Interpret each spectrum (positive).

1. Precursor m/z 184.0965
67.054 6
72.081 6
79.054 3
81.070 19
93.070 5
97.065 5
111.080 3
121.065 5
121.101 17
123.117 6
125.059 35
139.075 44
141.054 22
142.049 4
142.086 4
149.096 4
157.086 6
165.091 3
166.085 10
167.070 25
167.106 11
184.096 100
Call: Likely formula C9H13NO3 ([M+H]+, ion C9H14NO3+). (p = 0.93). Retention time: 346 s.
Ranked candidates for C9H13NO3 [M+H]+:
20% 3-Aipta, CC(=O)C1=C(O)C(C(C)C)NC1=O
80% none of these
Assigned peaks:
67.054 = C5H7+
72.081 = C4H10N+
79.054 = C6H7+
81.070 = C6H9+
93.070 = C7H9+ (C2H5NO3 lost)
97.065 = C6H9O+ (C3H5NO2 lost)
111.080 = C7H11O+ (C2H3NO2 lost)
121.065 = C8H9O+ (CH5NO2 lost)
125.059 = C7H9O2+ (C2H5NO lost)
139.075 = C8H11O2+ (CH3NO lost)
141.054 = C7H9O3+ (C2H5N lost)
142.049 = C6H8NO3+ (C3H6 lost)
142.086 = C7H12NO2+ (C2H2O lost)
157.086 = C8H13O3+ (HCN lost)
166.085 = C9H12NO2+ (H2O lost)
167.070 = C9H11O3+ (NH3 lost)
184.096 = precursor

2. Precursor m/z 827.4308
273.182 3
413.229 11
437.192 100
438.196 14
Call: Not annotated. Retention time: 348 s.

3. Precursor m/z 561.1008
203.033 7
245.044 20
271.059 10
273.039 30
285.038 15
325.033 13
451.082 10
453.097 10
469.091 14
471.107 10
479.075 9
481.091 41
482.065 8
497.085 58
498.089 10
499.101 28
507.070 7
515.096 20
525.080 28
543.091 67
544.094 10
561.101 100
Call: The ion is C29H21O12+. (p = 0.99). Retention time: 348 s.
Assigned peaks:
203.033 = C11H7O4+
245.044 = C13H9O5+
271.059 = C15H11O5+
273.039 = C14H9O6+
285.038 = C15H9O6+
325.033 = C17H9O7+
453.097 = C27H17O7+
469.091 = C27H17O8+ (C2H4O4 lost)
471.107 = C27H19O8+ (C2H2O4 lost)
479.075 = C28H15O8+ (CH6O4 lost)
481.091 = C28H17O8+ (CH4O4 lost)
497.085 = C28H17O9+ (CH2O2 + H2O lost)
499.101 = C28H19O9+ (CH2O3 lost)
507.070 = C29H15O9+ (3 H2O lost)
515.096 = C28H19O10+ (CH2O2 lost)
525.080 = C29H17O10+ (2 H2O lost)
543.091 = C29H19O11+ (H2O lost)
561.101 = precursor

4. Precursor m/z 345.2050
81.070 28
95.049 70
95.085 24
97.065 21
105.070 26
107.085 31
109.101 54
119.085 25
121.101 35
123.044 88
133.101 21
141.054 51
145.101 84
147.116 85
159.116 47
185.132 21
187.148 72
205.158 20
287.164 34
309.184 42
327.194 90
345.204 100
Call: The ion is C21H29O4+. May be an in-source fragment. (p = 1.00). Retention time: 351 s.
Assigned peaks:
81.070 = C6H9+
95.049 = C6H7O+
95.085 = C7H11+
97.065 = C6H9O+
105.070 = C8H9+
107.085 = C8H11+
109.101 = C8H13+
119.085 = C9H11+
121.101 = C9H13+
123.044 = C7H7O2+
133.101 = C10H13+
141.054 = C7H9O3+
145.101 = C11H13+
147.116 = C11H15+
159.116 = C12H15+
185.132 = C14H17+
187.148 = C14H19+
205.158 = C14H21O+
287.164 = C18H23O3+ (C3H6O lost)
309.184 = C21H25O2+ (2 H2O lost)
327.194 = C21H27O3+ (H2O lost)
345.204 = precursor

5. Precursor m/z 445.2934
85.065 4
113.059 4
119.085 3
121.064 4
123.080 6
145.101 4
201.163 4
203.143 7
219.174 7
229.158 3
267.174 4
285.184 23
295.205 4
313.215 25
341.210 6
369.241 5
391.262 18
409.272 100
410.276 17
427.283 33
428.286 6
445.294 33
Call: The ion is C27H41O5+. (p = 1.00). Retention time: 352 s.
Assigned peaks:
123.080 = C8H11O+
203.143 = C14H19O+
219.174 = C15H23O+
267.174 = C19H23O+
285.184 = C19H25O2+
295.205 = C21H27O+
313.215 = C21H29O2+
341.210 = C22H29O3+
369.241 = C24H33O3+ (C3H8O2 lost)
391.262 = C27H35O2+ (3 H2O lost)
409.272 = C27H37O3+ (2 H2O lost)
427.283 = C27H39O4+ (H2O lost)
445.294 = precursor

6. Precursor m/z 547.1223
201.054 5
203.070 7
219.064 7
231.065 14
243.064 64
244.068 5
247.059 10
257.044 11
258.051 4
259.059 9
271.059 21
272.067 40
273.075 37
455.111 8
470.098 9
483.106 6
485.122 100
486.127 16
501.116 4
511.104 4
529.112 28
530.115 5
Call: Best ion formula, uncertain: C29H23O11+. (p = 0.81). Retention time: 352 s.
Assigned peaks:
201.054 = C12H9O3+
203.070 = C12H11O3+
219.064 = C12H11O4+
231.065 = C13H11O4+
243.064 = C14H11O4+
247.059 = C13H11O5+
257.044 = C14H9O5+
259.059 = C14H11O5+
271.059 = C15H11O5+
272.067 = C15H12O5+•
273.075 = C15H13O5+
455.111 = C27H19O7+ (C2H4O4 lost)
483.106 = C28H19O8+ (CH2O2 + H2O lost)
485.122 = C28H21O8+ (CH2O3 lost)
529.112 = C29H21O10+ (H2O lost)

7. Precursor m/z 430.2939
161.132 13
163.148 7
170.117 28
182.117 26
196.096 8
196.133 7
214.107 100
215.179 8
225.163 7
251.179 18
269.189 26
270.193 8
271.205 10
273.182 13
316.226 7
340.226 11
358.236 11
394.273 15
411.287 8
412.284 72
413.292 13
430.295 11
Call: C26H39NO4, [M+H]+: CCC(C)c1c(O)c(C(=O)C2C3C(C)CC(C)CC3C=CC2C2(C)OC2C)c(O)n1C or an isomer (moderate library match). Retention time: 353 s.
Assigned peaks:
161.132 = C12H17+
163.148 = C12H19+
170.117 = C9H16NO2+
182.117 = C10H16NO2+
196.096 = C10H14NO3+
196.133 = C11H18NO2+
214.107 = C10H16NO4+
215.179 = C16H23+
225.163 = C17H21+
316.226 = C20H30NO2+
340.226 = C22H30NO2+ (C4H10O2 lost)
358.236 = C22H32NO3+ (C4H8O lost)
394.273 = C26H36NO2+ (2 H2O lost)
412.284 = C26H38NO3+ (H2O lost)
430.295 = precursor

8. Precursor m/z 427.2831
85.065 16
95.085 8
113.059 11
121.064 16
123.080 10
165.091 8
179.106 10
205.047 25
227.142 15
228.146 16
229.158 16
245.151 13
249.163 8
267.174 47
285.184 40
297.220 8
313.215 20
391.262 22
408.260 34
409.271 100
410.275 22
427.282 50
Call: The ion is C27H39O4+. (p = 1.00). Retention time: 354 s.
Assigned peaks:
85.065 = C5H9O+
95.085 = C7H11+
113.059 = C6H9O2+
121.064 = C8H9O+
123.080 = C8H11O+
165.091 = C10H13O2+
179.106 = C11H15O2+
227.142 = C16H19O+
229.158 = C16H21O+
249.163 = C19H21+
267.174 = C19H23O+
285.184 = C19H25O2+
297.220 = C21H29O+
313.215 = C21H29O2+
391.262 = C27H35O2+ (2 H2O lost)
409.271 = C27H37O3+ (H2O lost)
427.282 = precursor

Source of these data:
Organism: Alternaria
Instrument: Q Exactive
Run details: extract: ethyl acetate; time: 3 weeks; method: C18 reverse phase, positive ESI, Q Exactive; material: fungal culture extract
Title: Chemical and Genetic Fungal Diversity
Tags: LCMS, ALTERNARIA
Repository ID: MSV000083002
